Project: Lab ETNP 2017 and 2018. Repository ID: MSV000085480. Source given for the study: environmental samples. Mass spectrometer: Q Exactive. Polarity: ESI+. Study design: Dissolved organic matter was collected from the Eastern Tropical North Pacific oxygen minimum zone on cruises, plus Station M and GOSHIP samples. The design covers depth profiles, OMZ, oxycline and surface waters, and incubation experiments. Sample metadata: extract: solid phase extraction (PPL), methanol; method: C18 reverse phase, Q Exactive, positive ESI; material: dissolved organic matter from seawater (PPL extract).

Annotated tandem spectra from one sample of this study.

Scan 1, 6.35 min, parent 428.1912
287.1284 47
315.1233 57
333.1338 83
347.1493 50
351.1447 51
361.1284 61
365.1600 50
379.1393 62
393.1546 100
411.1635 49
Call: Likely formula C20H26O9 ([M+NH4]+, ion C20H30NO9+).
Fragment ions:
  287.1284 = C17H19O4+
  315.1233 = C18H19O5+
  333.1338 = C18H21O6+ (C2H9NO3 lost)
  347.1493 = C19H23O6+ (CH7NO3 lost)
  351.1447 = C18H23O7+ (C2H7NO2 lost)
  361.1284 = C19H21O7+ (CH9NO2 lost)
  365.1600 = C19H25O7+ (CH5NO2 lost)
  379.1393 = C19H23O8+ (CH7NO lost)
  393.1546 = C20H25O8+ (H2O + NH3 lost)

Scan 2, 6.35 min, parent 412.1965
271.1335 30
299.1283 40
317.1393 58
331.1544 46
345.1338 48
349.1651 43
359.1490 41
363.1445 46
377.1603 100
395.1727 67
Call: Likely formula C20H26O8 ([M+NH4]+, ion C20H30NO8+).
Fragment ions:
  271.1335 = C17H19O3+
  299.1283 = C18H19O4+
  317.1393 = C18H21O5+ (C2H9NO3 lost)
  331.1544 = C19H23O5+ (CH7NO3 lost)
  345.1338 = C19H21O6+ (CH9NO2 lost)
  349.1651 = C19H25O6+ (CH5NO2 lost)
  359.1490 = C20H23O6+ (2 H2O + NH3 lost)
  363.1445 = C19H23O7+ (CH7NO lost)
  377.1603 = C20H25O7+ (H2O + NH3 lost)

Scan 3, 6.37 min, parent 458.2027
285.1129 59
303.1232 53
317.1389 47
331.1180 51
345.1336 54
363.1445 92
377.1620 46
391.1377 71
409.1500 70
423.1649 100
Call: Likely formula C21H28O10 ([M+NH4]+, ion C21H32NO10+).
Fragment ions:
  317.1389 = C18H21O5+
  331.1180 = C18H19O6+
  345.1336 = C19H21O6+
  363.1445 = C19H23O7+ (C2H9NO3 lost)
  409.1500 = C20H25O9+ (CH7NO lost)
  423.1649 = C21H27O9+ (H2O + NH3 lost)

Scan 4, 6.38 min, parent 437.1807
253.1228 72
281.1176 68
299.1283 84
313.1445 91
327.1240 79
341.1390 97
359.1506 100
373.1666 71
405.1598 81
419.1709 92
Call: Likely formula C22H28O9 ([M+H]+, ion C22H29O9+).
Fragment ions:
  253.1228 = C17H17O2+
  299.1283 = C18H19O4+
  313.1445 = C19H21O4+
  327.1240 = C19H19O5+
  341.1390 = C20H21O5+ (C2H8O4 lost)
  359.1506 = C20H23O6+ (C2H6O3 lost)
  419.1709 = C22H27O8+ (H2O lost)

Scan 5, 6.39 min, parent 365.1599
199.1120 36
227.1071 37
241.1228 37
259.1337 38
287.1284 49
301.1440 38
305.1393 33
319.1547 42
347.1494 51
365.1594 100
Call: Ion formula C19H25O7+; adduct and structure open.
Fragment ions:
  199.1120 = C14H15O+
  227.1071 = C15H15O2+
  241.1228 = C16H17O2+
  259.1337 = C16H19O3+
  287.1284 = C17H19O4+ (C2H6O3 lost)
  301.1440 = C18H21O4+ (CH2O2 + H2O lost)
  305.1393 = C17H21O5+ (C2H4O2 lost)
  319.1547 = C18H23O5+ (CH2O2 lost)
  347.1494 = C19H23O6+ (H2O lost)
  365.1594 = C19H25O7+ precursor

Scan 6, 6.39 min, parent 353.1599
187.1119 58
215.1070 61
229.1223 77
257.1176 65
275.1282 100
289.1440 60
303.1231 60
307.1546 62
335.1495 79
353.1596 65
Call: Ion formula C18H25O7+; adduct and structure open.
Fragment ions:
  187.1119 = C13H15O+
  215.1070 = C14H15O2+
  229.1223 = C15H17O2+
  257.1176 = C16H17O3+ (C2H8O4 lost)
  275.1282 = C16H19O4+ (C2H6O3 lost)
  289.1440 = C17H21O4+ (CH2O2 + H2O lost)
  303.1231 = C17H19O5+ (CH6O2 lost)
  307.1546 = C17H23O5+ (CH2O2 lost)
  335.1495 = C18H23O6+ (H2O lost)
  353.1596 = C18H25O7+ precursor

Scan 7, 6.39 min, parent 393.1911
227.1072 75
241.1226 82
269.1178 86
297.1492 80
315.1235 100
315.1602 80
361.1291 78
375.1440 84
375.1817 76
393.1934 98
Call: Ion formula C21H29O7+; adduct and structure open.
Fragment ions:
  227.1072 = C15H15O2+
  241.1226 = C16H17O2+
  297.1492 = C19H21O3+ (C2H8O4 lost)
  315.1235 = C18H19O5+ (C3H10O2 lost)
  315.1602 = C19H23O4+ (C2H6O3 lost)
  375.1817 = C21H27O6+ (H2O lost)
  393.1934 = C21H29O7+ precursor

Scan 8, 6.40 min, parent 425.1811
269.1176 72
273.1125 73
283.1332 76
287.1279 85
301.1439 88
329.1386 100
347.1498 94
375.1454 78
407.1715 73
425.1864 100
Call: Ion formula C21H29O9+; adduct and structure open.
Fragment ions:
  273.1125 = C16H17O4+
  283.1332 = C18H19O3+
  287.1279 = C17H19O4+
  301.1439 = C18H21O4+
  329.1386 = C19H21O5+ (C2H8O4 lost)
  347.1498 = C19H23O6+ (C2H6O3 lost)
  375.1454 = C20H23O7+ (CH6O2 lost)
  407.1715 = C21H27O8+ (H2O lost)

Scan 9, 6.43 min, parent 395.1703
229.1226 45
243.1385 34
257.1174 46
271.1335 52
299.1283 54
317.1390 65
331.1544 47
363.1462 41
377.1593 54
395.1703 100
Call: Ion formula C20H27O8+; adduct and structure open.
Fragment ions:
  229.1226 = C15H17O2+
  243.1385 = C16H19O2+
  257.1174 = C16H17O3+
  271.1335 = C17H19O3+
  299.1283 = C18H19O4+ (C2H8O4 lost)
  317.1390 = C18H21O5+ (C2H6O3 lost)
  331.1544 = C19H23O5+ (CH2O2 + H2O lost)
  377.1593 = C20H25O7+ (H2O lost)
  395.1703 = C20H27O8+ precursor

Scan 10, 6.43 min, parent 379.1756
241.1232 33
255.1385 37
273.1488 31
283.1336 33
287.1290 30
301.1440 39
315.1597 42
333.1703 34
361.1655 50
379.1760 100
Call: Ion formula C20H27O7+; adduct and structure open.
Fragment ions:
  241.1232 = C16H17O2+
  255.1385 = C17H19O2+
  273.1488 = C17H21O3+
  283.1336 = C18H19O3+ (C2H8O4 lost)
  287.1290 = C17H19O4+ (C3H8O3 lost)
  301.1440 = C18H21O4+ (C2H6O3 lost)
  315.1597 = C19H23O4+ (CH2O2 + H2O lost)
  333.1703 = C19H25O5+ (CH2O2 lost)
  361.1655 = C20H25O6+ (H2O lost)
  379.1760 = C20H27O7+ precursor

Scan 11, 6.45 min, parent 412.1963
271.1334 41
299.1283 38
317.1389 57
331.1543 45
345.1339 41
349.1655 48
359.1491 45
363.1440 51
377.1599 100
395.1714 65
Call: Likely formula C20H26O8 ([M+NH4]+, ion C20H30NO8+).
Fragment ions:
  271.1334 = C17H19O3+
  299.1283 = C18H19O4+
  317.1389 = C18H21O5+ (C2H9NO3 lost)
  331.1543 = C19H23O5+ (CH7NO3 lost)
  345.1339 = C19H21O6+ (CH9NO2 lost)
  349.1655 = C19H25O6+ (CH5NO2 lost)
  359.1491 = C20H23O6+ (2 H2O + NH3 lost)
  363.1440 = C19H23O7+ (CH7NO lost)
  377.1599 = C20H25O7+ (H2O + NH3 lost)
  395.1714 = C20H27O8+ (NH3 lost)

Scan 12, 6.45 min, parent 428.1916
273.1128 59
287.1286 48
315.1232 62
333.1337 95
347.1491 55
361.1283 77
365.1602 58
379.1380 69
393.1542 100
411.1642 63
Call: Likely formula C20H26O9 ([M+NH4]+, ion C20H30NO9+).
Fragment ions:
  287.1286 = C17H19O4+
  315.1232 = C18H19O5+
  333.1337 = C18H21O6+ (C2H9NO3 lost)
  347.1491 = C19H23O6+ (CH7NO3 lost)
  361.1283 = C19H21O7+ (CH9NO2 lost)
  365.1602 = C19H25O7+ (CH5NO2 lost)
  393.1542 = C20H25O8+ (H2O + NH3 lost)
  411.1642 = C20H27O9+ (NH3 lost)

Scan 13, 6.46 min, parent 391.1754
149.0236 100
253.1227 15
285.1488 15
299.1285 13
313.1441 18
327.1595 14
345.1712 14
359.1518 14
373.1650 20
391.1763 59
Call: Ion formula C21H27O7+; adduct and structure open.
Fragment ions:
  149.0236 = C8H5O3+
  253.1227 = C17H17O2+
  285.1488 = C18H21O3+
  299.1285 = C18H19O4+ (C3H8O3 lost)
  313.1441 = C19H21O4+ (C2H6O3 lost)
  327.1595 = C20H23O4+ (CH2O2 + H2O lost)
  345.1712 = C20H25O5+ (CH2O2 lost)
  373.1650 = C21H25O6+ (H2O lost)
  391.1763 = C21H27O7+ precursor

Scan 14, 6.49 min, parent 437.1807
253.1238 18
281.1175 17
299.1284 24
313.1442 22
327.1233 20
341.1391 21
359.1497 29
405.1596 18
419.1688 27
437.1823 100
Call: Likely formula C22H28O9 ([M+H]+, ion C22H29O9+).
Fragment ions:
  299.1284 = C18H19O4+
  313.1442 = C19H21O4+
  327.1233 = C19H19O5+
  341.1391 = C20H21O5+ (C2H8O4 lost)
  359.1497 = C20H23O6+ (C2H6O3 lost)
  437.1823 = C22H29O9+ precursor

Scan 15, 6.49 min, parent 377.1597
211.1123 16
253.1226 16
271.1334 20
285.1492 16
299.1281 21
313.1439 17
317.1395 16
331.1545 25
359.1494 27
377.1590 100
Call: Ion formula C20H25O7+; adduct and structure open.
Fragment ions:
  211.1123 = C15H15O+
  253.1226 = C17H17O2+
  271.1334 = C17H19O3+
  285.1492 = C18H21O3+ (C2H4O4 lost)
  299.1281 = C18H19O4+ (C2H6O3 lost)
  313.1439 = C19H21O4+ (CH2O2 + H2O lost)
  317.1395 = C18H21O5+ (C2H4O2 lost)
  331.1545 = C19H23O5+ (CH2O2 lost)
  359.1494 = C20H23O6+ (H2O lost)
  377.1590 = C20H25O7+ precursor

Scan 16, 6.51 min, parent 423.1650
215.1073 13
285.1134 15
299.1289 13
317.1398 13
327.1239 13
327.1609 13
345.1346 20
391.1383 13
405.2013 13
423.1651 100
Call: Ion formula C21H27O9+; adduct and structure open.
Fragment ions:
  215.1073 = C14H15O2+
  285.1134 = C17H17O4+
  299.1289 = C18H19O4+
  317.1398 = C18H21O5+
  327.1239 = C19H19O5+ (C2H8O4 lost)
  345.1346 = C19H21O6+ (C2H6O3 lost)
  391.1383 = C20H23O8+ (CH4O lost)
  423.1651 = C21H27O9+ precursor

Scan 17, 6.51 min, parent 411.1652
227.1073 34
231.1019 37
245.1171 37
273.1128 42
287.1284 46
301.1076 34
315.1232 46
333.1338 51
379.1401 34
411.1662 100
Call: Ion formula C20H27O9+; adduct and structure open.
Fragment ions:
  227.1073 = C15H15O2+
  231.1019 = C14H15O3+
  245.1171 = C15H17O3+
  273.1128 = C16H17O4+
  287.1284 = C17H19O4+
  301.1076 = C17H17O5+
  315.1232 = C18H19O5+ (C2H8O4 lost)
  333.1338 = C18H21O6+ (C2H6O3 lost)
  379.1401 = C19H23O8+ (CH4O lost)
  411.1662 = C20H27O9+ precursor

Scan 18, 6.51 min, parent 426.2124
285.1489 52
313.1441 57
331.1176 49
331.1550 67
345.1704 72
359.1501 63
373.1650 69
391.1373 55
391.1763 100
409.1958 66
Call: Likely formula C21H28O8 ([M+NH4]+, ion C21H32NO8+).
Fragment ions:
  285.1489 = C18H21O3+
  313.1441 = C19H21O4+
  331.1176 = C18H19O6+ (C3H13NO2 lost)
  331.1550 = C19H23O5+ (C2H9NO3 lost)
  345.1704 = C20H25O5+ (CH7NO3 lost)
  359.1501 = C20H23O6+ (CH9NO2 lost)
  373.1650 = C21H25O6+ (2 H2O + NH3 lost)
  391.1763 = C21H27O7+ (H2O + NH3 lost)

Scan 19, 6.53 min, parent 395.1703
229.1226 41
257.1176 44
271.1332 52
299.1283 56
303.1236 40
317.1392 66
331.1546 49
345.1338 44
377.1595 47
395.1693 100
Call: Ion formula C20H27O8+; adduct and structure open.
Fragment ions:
  229.1226 = C15H17O2+
  257.1176 = C16H17O3+
  271.1332 = C17H19O3+
  299.1283 = C18H19O4+ (C2H8O4 lost)
  303.1236 = C17H19O5+ (C3H8O3 lost)
  317.1392 = C18H21O5+ (C2H6O3 lost)
  331.1546 = C19H23O5+ (CH2O2 + H2O lost)
  345.1338 = C19H21O6+ (CH6O2 lost)
  377.1595 = C20H25O7+ (H2O lost)
  395.1693 = C20H27O8+ precursor

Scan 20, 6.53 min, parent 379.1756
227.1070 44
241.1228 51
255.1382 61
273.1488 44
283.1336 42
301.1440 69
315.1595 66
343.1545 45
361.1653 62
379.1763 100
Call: Ion formula C20H27O7+; adduct and structure open.
Fragment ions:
  227.1070 = C15H15O2+
  241.1228 = C16H17O2+
  255.1382 = C17H19O2+
  273.1488 = C17H21O3+
  283.1336 = C18H19O3+ (C2H8O4 lost)
  301.1440 = C18H21O4+ (C2H6O3 lost)
  315.1595 = C19H23O4+ (CH2O2 + H2O lost)
  343.1545 = C20H23O5+ (2 H2O lost)
  361.1653 = C20H25O6+ (H2O lost)
  379.1763 = C20H27O7+ precursor
